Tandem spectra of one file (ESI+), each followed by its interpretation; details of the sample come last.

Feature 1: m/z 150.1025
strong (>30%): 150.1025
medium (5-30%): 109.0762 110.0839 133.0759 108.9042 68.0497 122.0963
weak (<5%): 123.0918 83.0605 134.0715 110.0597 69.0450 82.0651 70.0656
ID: Ion formula C8H12N3+; adduct and structure open. RT = 328 s.
Peak assignments: 68.0497 = C4H6N+ (loss of C4H6N2) | 69.0450 = C3H5N2+ (loss of C5H7N) | 70.0656 = C4H8N+ (loss of C4H4N2) | 82.0651 = C5H8N+ (loss of C3H4N2) | 83.0605 = C4H7N2+ (loss of C4H5N) | 109.0762 = C6H9N2+ (loss of C2H3N) | 123.0918 = C7H11N2+ (loss of HCN) | 133.0759 = C8H9N2+ (loss of NH3) | 134.0715 = C7H8N3+ (loss of CH4) | 150.1025 = precursor

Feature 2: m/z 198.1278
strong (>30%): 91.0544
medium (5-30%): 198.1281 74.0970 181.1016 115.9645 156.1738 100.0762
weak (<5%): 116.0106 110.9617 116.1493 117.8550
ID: Ion formula C14H16N+; adduct and structure open. Class: Benzene and substituted derivatives. RT = 337 s.
Peak assignments: 91.0544 = C7H7+ | 181.1016 = C14H13+ (loss of NH3) | 198.1281 = precursor

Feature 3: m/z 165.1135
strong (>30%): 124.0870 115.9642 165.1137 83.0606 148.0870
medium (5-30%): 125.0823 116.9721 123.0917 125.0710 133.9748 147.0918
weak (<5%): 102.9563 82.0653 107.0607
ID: Ion formula C8H13N4+; adduct and structure open. RT = 328 s.
Peak assignments: 83.0606 = C4H7N2+ (loss of C4H6N2) | 123.0917 = C7H11N2+ (loss of CH2N2) | 124.0870 = C6H10N3+ (loss of C2H3N) | 125.0823 = C5H9N4+ (loss of C3H4) | 148.0870 = C8H10N3+ (loss of NH3) | 165.1137 = precursor

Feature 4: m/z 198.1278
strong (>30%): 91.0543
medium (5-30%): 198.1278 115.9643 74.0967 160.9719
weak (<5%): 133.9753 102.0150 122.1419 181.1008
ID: Ion formula C14H16N+; adduct and structure open. Class: Benzene and substituted derivatives. RT = 306 s.
Peak assignments: 91.0543 = C7H7+ | 181.1008 = C14H13+ (loss of NH3) | 198.1278 = precursor

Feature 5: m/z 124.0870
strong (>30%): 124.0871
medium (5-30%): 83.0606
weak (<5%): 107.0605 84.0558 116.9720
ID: Ion formula C6H10N3+; adduct and structure open. RT = 322 s.
Peak assignments: 83.0606 = C4H7N2+ (loss of C2H3N) | 84.0558 = C3H6N3+ (loss of C3H4) | 107.0605 = C6H7N2+ (loss of NH3) | 124.0871 = precursor

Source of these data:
Mass spectrometer: Q Exactive
Run type: blank
Dataset: ABX 3D Mouse Plates 22-28
